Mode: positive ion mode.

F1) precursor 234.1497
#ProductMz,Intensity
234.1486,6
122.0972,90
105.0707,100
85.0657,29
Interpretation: Ion formula C14H20NO2+; adduct and structure open. RT = 405 s.
Peaks: 85.0657: C5H9O+ (loss of C9H11NO) | 105.0707: C8H9+ (loss of C6H11NO2) | 122.0972: C8H12N+ (loss of C6H8O2) | 234.1486: precursor

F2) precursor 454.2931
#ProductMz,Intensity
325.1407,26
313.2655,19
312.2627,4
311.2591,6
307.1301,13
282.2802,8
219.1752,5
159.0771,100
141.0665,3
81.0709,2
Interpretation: Ion C23H40N3O6+, likely [M+NH4]+ of C23H36N2O6; structure open. Likely class: Carboxylic acids and derivatives. RT = 406 s.
Peaks: 159.0771: C6H11N2O3+ | 219.1752: C15H23O+ | 282.2802: C18H36NO+ (loss of C5H4N2O5) | 311.2591: C19H35O3+ (loss of C4H5N3O3) | 313.2655: C21H33N2+ (loss of C2H7NO6) | 325.1407: C15H21N2O6+ (loss of C8H19N)
Structure candidates for C23H36N2O6 [M+NH4]+, most likely first: 0.23 CC(C)(C)c1cc(CCC(=O)OCCNC(=O)C(=O)NCCO)cc(C(C)(C)C)c1O (in silico) | 0.77 something else

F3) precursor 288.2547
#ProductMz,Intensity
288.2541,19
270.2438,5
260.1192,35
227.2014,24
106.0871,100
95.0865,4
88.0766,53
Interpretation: Lauryl diethanolamide, C16H33NO3, [M+H]+, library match (level 2). SMILES CCCCCCCCCCCC(=O)N(CCO)CCO Chain isomers are possible. Class: Lipids and lipid-like molecules / Fatty Acyls. RT = 406 s.
Peaks: 88.0766: C4H10NO+ | 95.0865: C7H11+ (loss of C9H23NO3) | 106.0871: C4H12NO2+ (loss of C12H22O) | 227.2014: C14H27O2+ (loss of C2H7NO) | 270.2438: C16H32NO2+ (loss of H2O) | 288.2541: precursor

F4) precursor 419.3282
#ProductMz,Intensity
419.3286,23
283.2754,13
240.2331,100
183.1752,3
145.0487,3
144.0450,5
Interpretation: Tentative composition C25H43N2O3+. RT = 408 s.
Peaks: 144.0450: C9H6NO+ | 240.2331: C15H30NO+ (loss of C10H13NO2) | 283.2754: C17H35N2O+ (loss of C8H8O2) | 419.3286: precursor

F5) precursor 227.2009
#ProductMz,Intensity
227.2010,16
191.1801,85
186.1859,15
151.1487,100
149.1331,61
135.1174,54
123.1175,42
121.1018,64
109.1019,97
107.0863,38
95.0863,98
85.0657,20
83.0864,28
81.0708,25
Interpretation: Ion C14H27O2+, likely [M+H]+ of C14H26O2; structure open. RT = 409 s.
Peaks: 81.0708: C6H9+ (loss of C8H18O2) | 83.0864: C6H11+ (loss of C8H16O2) | 85.0657: C5H9O+ (loss of C9H18O) | 95.0863: C7H11+ (loss of C7H16O2) | 107.0863: C8H11+ (loss of C6H16O2) | 109.1019: C8H13+ (loss of C6H14O2) | 121.1018: C9H13+ (loss of C5H14O2) | 123.1175: C9H15+ (loss of C5H12O2) | 149.1331: C11H17+ (loss of C3H10O2) | 151.1487: C11H19+ (loss of C3H8O2) | 191.1801: C14H23+ (loss of 2 H2O) | 227.2010: precursor

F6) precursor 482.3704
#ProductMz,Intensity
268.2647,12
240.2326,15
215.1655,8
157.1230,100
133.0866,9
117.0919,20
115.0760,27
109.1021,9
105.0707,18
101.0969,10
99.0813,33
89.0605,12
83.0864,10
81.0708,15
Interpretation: Ion C24H52NO8+, likely [M+NH4]+ of C24H48O8; structure open. RT = 409 s.
Peaks: 81.0708: C6H9+ | 83.0864: C6H11+ | 89.0605: C4H9O2+ | 99.0813: C6H11O+ | 101.0969: C6H13O+ | 105.0707: C8H9+ | 109.1021: C8H13+ | 115.0760: C6H11O2+ | 117.0919: C6H13O2+ | 133.0866: C6H13O3+ | 157.1230: C9H17O2+ | 215.1655: C12H23O3+ | 240.2326: C15H30NO+

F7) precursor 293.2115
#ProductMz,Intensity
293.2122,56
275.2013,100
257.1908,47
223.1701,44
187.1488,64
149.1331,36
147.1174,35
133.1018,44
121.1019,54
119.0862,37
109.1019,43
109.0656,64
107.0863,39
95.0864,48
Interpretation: Precursor ion composition C18H29O3+; no structure assigned. RT = 410 s.
Peaks: 95.0864: C7H11+ (loss of C11H18O3) | 107.0863: C8H11+ (loss of C10H18O3) | 109.0656: C7H9O+ (loss of C11H20O2) | 109.1019: C8H13+ (loss of C10H16O3) | 119.0862: C9H11+ (loss of C9H18O3) | 121.1019: C9H13+ (loss of C9H16O3) | 133.1018: C10H13+ (loss of C8H16O3) | 147.1174: C11H15+ (loss of C7H14O3) | 149.1331: C11H17+ (loss of C7H12O3) | 187.1488: C14H19+ (loss of C4H10O3) | 223.1701: C14H23O2+ (loss of C4H6O) | 257.1908: C18H25O+ (loss of 2 H2O) | 275.2013: C18H27O2+ (loss of H2O) | 293.2122: precursor

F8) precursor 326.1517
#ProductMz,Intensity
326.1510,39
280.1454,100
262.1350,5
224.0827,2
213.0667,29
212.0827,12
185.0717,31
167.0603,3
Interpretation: Ion C18H20N3O3+, likely [M+H]+ of C18H19N3O3; structure open. RT = 412 s.
Peaks: 185.0717: C11H9N2O+ (loss of C7H11NO2) | 212.0827: C12H10N3O+ (loss of C6H10O2) | 213.0667: C12H9N2O2+ (loss of C6H11NO) | 262.1350: C17H16N3+ (loss of CH2O2 + H2O) | 280.1454: C17H18N3O+ (loss of CH2O2) | 326.1510: precursor
Structure candidates for C18H19N3O3 [M+H]+, most likely first: 0.05 CCC(C)C(NC(=O)c1cc2c(cn1)[nH]c1ccccc12)C(=O)O | 0.04 CC(C)CC(NC(=O)c1nccc2c1[nH]c1ccccc12)C(=O)O (in silico) | 0.03 CC(C)CC(NC(=O)c1cc2c(cn1)[nH]c1ccccc12)C(=O)O | 0.88 something else

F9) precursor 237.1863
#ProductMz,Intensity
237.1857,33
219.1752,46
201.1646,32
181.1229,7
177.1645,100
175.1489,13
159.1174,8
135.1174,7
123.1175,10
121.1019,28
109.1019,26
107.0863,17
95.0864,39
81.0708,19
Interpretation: Ion formula C15H25O2+; adduct and structure open. RT = 413 s.
Peaks: 81.0708: C6H9+ (loss of C9H16O2) | 95.0864: C7H11+ (loss of C8H14O2) | 107.0863: C8H11+ (loss of C7H14O2) | 109.1019: C8H13+ (loss of C7H12O2) | 121.1019: C9H13+ (loss of C6H12O2) | 123.1175: C9H15+ (loss of C6H10O2) | 135.1174: C10H15+ (loss of C5H10O2) | 159.1174: C12H15+ (loss of C3H10O2) | 175.1489: C13H19+ (loss of C2H6O2) | 177.1645: C13H21+ (loss of C2H4O2) | 181.1229: C11H17O2+ (loss of C4H8) | 201.1646: C15H21+ (loss of 2 H2O) | 219.1752: C15H23O+ (loss of H2O) | 237.1857: precursor

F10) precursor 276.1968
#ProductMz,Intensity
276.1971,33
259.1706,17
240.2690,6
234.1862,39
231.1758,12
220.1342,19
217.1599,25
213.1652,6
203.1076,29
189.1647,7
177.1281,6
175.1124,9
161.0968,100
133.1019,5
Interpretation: Ion formula C17H26NO2+; adduct and structure open. RT = 415 s.
Peaks: 133.1019: C10H13+ (loss of C7H13NO2) | 161.0968: C11H13O+ (loss of C6H13NO) | 175.1124: C12H15O+ (loss of C5H11NO) | 177.1281: C12H17O+ (loss of C5H9NO) | 189.1647: C14H21+ (loss of C3H5NO2) | 203.1076: C13H15O2+ (loss of C4H11N) | 213.1652: C16H21+ (loss of CH5NO2) | 217.1599: C15H21O+ (loss of C2H5NO) | 220.1342: C13H18NO2+ (loss of C4H8) | 231.1758: C16H23O+ (loss of CH3NO) | 234.1862: C15H24NO+ (loss of C2H2O) | 259.1706: C17H23O2+ (loss of NH3) | 276.1971: precursor

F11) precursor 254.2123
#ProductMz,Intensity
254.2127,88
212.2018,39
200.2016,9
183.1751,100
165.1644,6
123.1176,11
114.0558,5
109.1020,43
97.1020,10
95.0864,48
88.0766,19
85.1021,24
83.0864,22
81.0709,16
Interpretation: Ion formula C15H28NO2+; adduct and structure open. RT = 417 s.
Peaks: 81.0709: C6H9+ (loss of C9H19NO2) | 83.0864: C6H11+ (loss of C9H17NO2) | 85.1021: C6H13+ (loss of C9H15NO2) | 95.0864: C7H11+ (loss of C8H17NO2) | 97.1020: C7H13+ (loss of C8H15NO2) | 109.1020: C8H13+ (loss of C7H15NO2) | 123.1176: C9H15+ (loss of C6H13NO2) | 165.1644: C12H21+ (loss of C3H7NO2) | 183.1751: C12H23O+ (loss of C3H5NO) | 200.2016: C12H26NO+ (loss of C3H2O) | 212.2018: C13H26NO+ (loss of C2H2O) | 254.2127: precursor

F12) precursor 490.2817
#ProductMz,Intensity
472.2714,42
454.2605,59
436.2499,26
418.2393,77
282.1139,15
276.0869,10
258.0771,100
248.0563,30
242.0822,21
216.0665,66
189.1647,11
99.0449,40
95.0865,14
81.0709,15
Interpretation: Ion formula C27H40NO7+; adduct and structure open. RT = 417 s.
Peaks: 81.0709: C6H9+ | 95.0865: C7H11+ | 99.0449: C5H7O2+ | 189.1647: C14H21+ | 216.0665: C12H10NO3+ | 242.0822: C14H12NO3+ | 248.0563: C12H10NO5+ | 258.0771: C14H12NO4+ | 418.2393: C27H32NO3+ (loss of H8O4) | 436.2499: C27H34NO4+ (loss of 3 H2O) | 454.2605: C27H36NO5+ (loss of 2 H2O) | 472.2714: C27H38NO6+ (loss of H2O)

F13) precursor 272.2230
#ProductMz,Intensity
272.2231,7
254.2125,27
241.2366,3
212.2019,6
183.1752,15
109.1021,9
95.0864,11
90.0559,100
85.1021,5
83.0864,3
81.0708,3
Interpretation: Ion formula C15H30NO3+; adduct and structure open. Likely class: Carboxylic acids and derivatives. RT = 417 s.
Peaks: 85.1021: C6H13+ (loss of C9H17NO3) | 90.0559: C3H8NO2+ (loss of C12H22O) | 95.0864: C7H11+ (loss of C8H19NO3) | 109.1021: C8H13+ (loss of C7H17NO3) | 183.1752: C12H23O+ (loss of C3H7NO2) | 212.2019: C13H26NO+ (loss of C2H4O2) | 254.2125: C15H28NO2+ (loss of H2O) | 272.2231: precursor

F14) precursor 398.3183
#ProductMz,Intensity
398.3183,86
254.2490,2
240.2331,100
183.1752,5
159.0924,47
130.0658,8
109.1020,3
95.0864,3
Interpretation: Ion C25H40N3O+, likely [M+H]+ of C25H39N3O; structure open. RT = 418 s.
Peaks: 130.0658: C9H8N+ | 159.0924: C10H11N2+ | 183.1752: C12H23O+ | 240.2331: C15H30NO+ (loss of C10H10N2) | 398.3183: precursor

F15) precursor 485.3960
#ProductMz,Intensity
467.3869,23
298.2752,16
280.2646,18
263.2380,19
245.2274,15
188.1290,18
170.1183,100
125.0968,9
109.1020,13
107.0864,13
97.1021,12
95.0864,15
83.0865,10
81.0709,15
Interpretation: Ion formula C27H53N2O5+; adduct and structure open. RT = 419 s.
Peaks: 81.0709: C6H9+ | 83.0865: C6H11+ | 95.0864: C7H11+ | 97.1021: C7H13+ | 107.0864: C8H11+ | 109.1020: C8H13+ | 125.0968: C8H13O+ | 170.1183: C9H16NO2+ | 188.1290: C9H18NO3+ | 245.2274: C18H29+ | 263.2380: C18H31O+ | 280.2646: C18H34NO+ | 298.2752: C18H36NO2+ (loss of C9H17NO3) | 467.3869: C27H51N2O4+ (loss of H2O)

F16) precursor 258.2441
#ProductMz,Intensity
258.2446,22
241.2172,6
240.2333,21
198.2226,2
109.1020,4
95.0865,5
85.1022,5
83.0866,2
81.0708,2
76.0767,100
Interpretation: Level 2: Lauric isopropanolamide | C15H31NO2 | [M+H]+ | CCCCCCCCCCCC(=O)NCC(C)O Branching and double-bond position are not determined by this spectrum. (Lipids and lipid-like molecules / Fatty Acyls). RT = 421 s.
Peaks: 76.0767: C3H10NO+ (loss of C12H22O) | 81.0708: C6H9+ (loss of C9H23NO2) | 83.0866: C6H11+ (loss of C9H21NO2) | 85.1022: C6H13+ (loss of C9H19NO2) | 95.0865: C7H11+ (loss of C8H21NO2) | 109.1020: C8H13+ (loss of C7H19NO2) | 240.2333: C15H30NO+ (loss of H2O) | 241.2172: C15H29O2+ (loss of NH3) | 258.2446: precursor

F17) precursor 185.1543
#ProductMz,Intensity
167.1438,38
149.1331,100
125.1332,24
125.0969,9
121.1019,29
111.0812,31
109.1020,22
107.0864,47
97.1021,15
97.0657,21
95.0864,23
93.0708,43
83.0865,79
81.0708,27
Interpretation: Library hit: delta-Undecalactone; C11H20O2; [M+H]+; CCCCCCC1CCCC(=O)O1. Alternative with the same formula: gamma-Undecalactone (CCCCCCCC1CCC(=O)O1). (Organoheterocyclic compounds > Lactones). RT = 421 s.
Peaks: 81.0708: C6H9+ (loss of C5H12O2) | 83.0865: C6H11+ (loss of C5H10O2) | 93.0708: C7H9+ (loss of C4H12O2) | 95.0864: C7H11+ (loss of C4H10O2) | 97.0657: C6H9O+ (loss of C5H12O) | 107.0864: C8H11+ (loss of C3H10O2) | 109.1020: C8H13+ (loss of C3H8O2) | 111.0812: C7H11O+ (loss of C4H10O) | 121.1019: C9H13+ (loss of C2H8O2) | 125.0969: C8H13O+ (loss of C3H8O) | 149.1331: C11H17+ (loss of 2 H2O) | 167.1438: C11H19O+ (loss of H2O)

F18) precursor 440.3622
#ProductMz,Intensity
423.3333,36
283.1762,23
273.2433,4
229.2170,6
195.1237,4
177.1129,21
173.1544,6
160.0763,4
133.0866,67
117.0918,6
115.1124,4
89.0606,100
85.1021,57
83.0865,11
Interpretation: Ion C22H50NO7+, likely [M+NH4]+ of C22H46O7; structure open. Likely class: Organooxygen compounds. RT = 422 s.
Peaks: 83.0865: C6H11+ | 85.1021: C6H13+ | 89.0606: C4H9O2+ | 117.0918: C6H13O2+ | 133.0866: C6H13O3+ | 173.1544: C10H21O2+ | 177.1129: C8H17O4+ | 229.2170: C14H29O2+ | 283.1762: C12H27O7+ (loss of C10H23N) | 423.3333: C22H47O7+ (loss of NH3)
Structure candidates for C22H46O7 [M+NH4]+, most likely first: 0.45 CCCCCCCCCCOCCOCCOCCOCCOCCOCCO | 0.06 CC(C)CCCCCCCOCCOCCOCCOCCOCCOCCO | 0.49 something else

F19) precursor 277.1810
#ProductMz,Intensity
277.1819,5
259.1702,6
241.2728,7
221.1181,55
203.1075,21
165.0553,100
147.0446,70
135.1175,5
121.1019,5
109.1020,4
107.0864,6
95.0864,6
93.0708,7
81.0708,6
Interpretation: Ion formula C17H25O3+; adduct and structure open. RT = 423 s.
Peaks: 81.0708: C6H9+ (loss of C11H16O3) | 93.0708: C7H9+ (loss of C10H16O3) | 95.0864: C7H11+ (loss of C10H14O3) | 107.0864: C8H11+ (loss of C9H14O3) | 109.1020: C8H13+ (loss of C9H12O3) | 121.1019: C9H13+ (loss of C8H12O3) | 135.1175: C10H15+ (loss of C7H10O3) | 147.0446: C9H7O2+ (loss of C8H18O) | 165.0553: C9H9O3+ (loss of C8H16) | 203.1075: C13H15O2+ (loss of C4H10O) | 221.1181: C13H17O3+ (loss of C4H8) | 259.1702: C17H23O2+ (loss of H2O) | 277.1819: precursor

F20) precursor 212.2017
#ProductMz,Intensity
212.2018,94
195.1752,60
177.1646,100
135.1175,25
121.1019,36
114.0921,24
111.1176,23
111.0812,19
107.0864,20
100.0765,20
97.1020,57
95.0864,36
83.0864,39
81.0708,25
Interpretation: Ion formula C13H26NO+; adduct and structure open. RT = 424 s.
Peaks: 81.0708: C6H9+ (loss of C7H17NO) | 83.0864: C6H11+ (loss of C7H15NO) | 95.0864: C7H11+ (loss of C6H15NO) | 97.1020: C7H13+ (loss of C6H13NO) | 100.0765: C5H10NO+ (loss of C8H16) | 107.0864: C8H11+ (loss of C5H15NO) | 111.0812: C7H11O+ (loss of C6H15N) | 111.1176: C8H15+ (loss of C5H11NO) | 114.0921: C6H12NO+ (loss of C7H14) | 135.1175: C10H15+ (loss of C3H11NO) | 177.1646: C13H21+ (loss of H2O + NH3) | 195.1752: C13H23O+ (loss of NH3) | 212.2018: precursor

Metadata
The study covers: Epicoccum, Bacillus
MS platform: Q Exactive
Preparation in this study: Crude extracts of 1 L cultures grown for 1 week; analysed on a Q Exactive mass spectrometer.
Sample: time: 1 week; material: crude extract of culture
Data set: Florida Citrus Strains crude extracts - 02212020
Tags: citrus
